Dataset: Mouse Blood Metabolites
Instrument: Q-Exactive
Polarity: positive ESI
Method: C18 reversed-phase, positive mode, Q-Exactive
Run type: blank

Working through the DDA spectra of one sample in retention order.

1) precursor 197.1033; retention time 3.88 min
70.065/11.9% C4H8N+
72.081/15.4% C4H10N+
74.097/19.7%
110.072/10.7% C5H8N3+
111.092/21.0% C6H11N2+
112.087/16.4% C5H10N3+
113.082/35.7% C4H9N4+
137.082/57.9% C6H9N4+
138.104/15.1%
153.113/30.3% C7H13N4+
155.093/53.8% C6H11N4O+
179.093/100.0% C8H11N4O+
180.099/12.6%
197.105/18.0% C8H13N4O2+ precursor
Call: Ion C8H13N4O2+, likely [M+H]+ of C8H12N4O2; structure open. Confidence 0.93.

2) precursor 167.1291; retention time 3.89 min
59.061/6.9% C2H7N2+
72.081/7.9% C4H10N+
83.060/6.8% C4H7N2+
84.081/13.4% C5H10N+
84.960/34.5%
85.076/6.7% C4H9N2+
102.970/10.5%
109.076/16.2% C6H9N2+
111.092/36.8% C6H11N2+
124.087/13.0% C6H10N3+
125.082/100.0% C5H9N4+
126.086/7.0%
150.105/14.6%
167.129/12.9% C8H15N4+ precursor
Call: The ion is C8H15N4+. Confidence 0.99.

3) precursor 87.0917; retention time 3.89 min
58.066/4.8% C3H8N+
59.061/3.4%
60.045/2.0%
70.065/94.7% C4H8N+
71.049/3.5%
71.069/3.8%
72.081/2.6%
87.092/100.0% C4H11N2+ precursor
Call: The ion is C4H11N2+. Confidence 1.00.

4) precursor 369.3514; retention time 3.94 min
81.070/40.1% C6H9+
83.086/26.1% C6H11+
95.085/51.1% C7H11+
97.101/19.1% C7H13+
109.101/53.5% C8H13+
121.101/22.0% C9H13+
123.117/25.5% C9H15+
133.101/20.5% C10H13+
135.117/53.8% C10H15+
147.117/81.7% C11H15+
149.132/25.0% C11H17+
161.132/64.6% C12H17+
175.148/27.4% C13H19+
369.351/100.0% C27H45+ precursor
Call: The ion is C27H45+. Class: Steroids and steroid derivatives. Confidence 1.00.

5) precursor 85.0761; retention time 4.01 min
55.055/2.3%
56.050/12.0% C3H6N+
57.045/10.7% C2H5N2+
57.053/8.4%
58.029/2.5%
58.066/21.4% C3H8N+
68.050/39.2% C4H6N+
69.034/4.3%
69.054/2.4%
69.058/11.8%
70.065/10.4%
71.061/7.1% C3H7N2+
71.073/2.7%
85.076/100.0% C4H9N2+ precursor
Call: The ion is C4H9N2+. Confidence 0.92.

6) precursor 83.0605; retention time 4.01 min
56.050/100.0% C3H6N+
57.053/4.1%
83.060/50.9% C4H7N2+ precursor
Call: Ion C4H7N2+, likely [M+H]+ of C4H6N2; structure open. Confidence 0.95.
Chance of each structure for C4H6N2 [M+H]+: Fomepizole, Cc1cn[nH]c1, p=0.39 | 4-methylimidazole, Cc1cnc[nH]1, p=0.09 | none of these, p=0.52

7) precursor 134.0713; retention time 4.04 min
70.065/5.2%
72.045/4.2%
74.060/11.1%
84.032/9.6%
88.039/8.2%
88.076/5.9%
93.045/100.0% C5H5N2+
94.053/84.6% C5H6N2+•
95.060/10.2% C5H7N2+
107.061/4.6% C6H7N2+
115.087/8.5%
116.071/10.0%
123.965/4.4%
134.071/92.8% C7H8N3+ precursor
Call: The ion is C7H8N3+. Confidence 1.00.

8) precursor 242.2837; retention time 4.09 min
57.070/33.4% C4H9+
71.086/29.3% C5H11+
72.082/2.8% C4H10N+
85.101/18.5% C6H13+
86.097/2.4% C5H12N+
91.928/1.3%
104.108/2.9%
109.102/1.4%
118.087/1.5%
131.975/2.4%
161.084/3.1%
202.112/3.6%
220.121/1.5%
242.284/100.0% C16H36N+ precursor
Call: The ion is C16H36N+. Class: Organonitrogen compounds. Confidence 1.00.

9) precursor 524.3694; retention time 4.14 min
60.082/4.3% C3H10N+
86.096/16.1% C5H12N+
104.107/70.8% C5H14NO+
105.111/4.0%
125.000/5.4% C2H6O4P+
184.073/100.0% C5H15NO4P+
185.080/7.6%
506.369/3.1%
524.373/9.0% C26H55NO7P+ precursor
Call: LPC 18:0, C26H54NO7P, [M+H]+; lysophosphatidylcholine by its class-specific fragments. The spectrum gives chain length, not branching or attachment site.

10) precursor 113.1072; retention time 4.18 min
54.034/15.3% C3H4N+
68.050/12.1% C4H6N+
70.053/25.7%
70.065/85.9% C4H8N+
71.061/25.1% C3H7N2+
72.081/53.7% C4H10N+
72.937/34.3%
83.060/100.0% C4H7N2+
90.948/19.3%
91.001/43.3%
91.999/13.1%
96.081/76.9% C6H10N+
97.076/21.8% C5H9N2+
113.107/52.1% C6H13N2+ precursor
Call: The ion is C6H13N2+. Confidence 1.00.

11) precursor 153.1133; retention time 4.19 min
70.065/12.0% C4H8N+
72.081/31.9% C4H10N+
72.937/12.3%
109.076/15.1% C6H9N2+
110.071/29.9% C5H8N3+
111.079/100.0%
111.091/29.5% C6H11N2+
112.088/32.7% C5H10N3+
113.964/26.5%
124.087/18.6% C6H10N3+
131.974/15.4%
136.087/12.4% C7H10N3+
137.107/9.2%
153.113/64.6% C7H13N4+ precursor
Call: The ion is C7H13N4+. Confidence 1.00.

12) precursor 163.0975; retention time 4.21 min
54.034/29.9% C3H4N+
81.045/28.8% C4H5N2+
82.053/22.1%
83.060/22.0% C4H7N2+
95.060/16.6% C5H7N2+
107.062/13.7% C6H7N2+
113.964/42.4%
122.071/73.2% C6H8N3+
123.080/35.8% C6H9N3+•
124.087/16.0% C6H10N3+
131.974/23.0%
136.089/27.2%
148.087/14.7%
163.098/100.0% C8H11N4+ precursor
Call: The ion is C8H11N4+. Confidence 1.00.
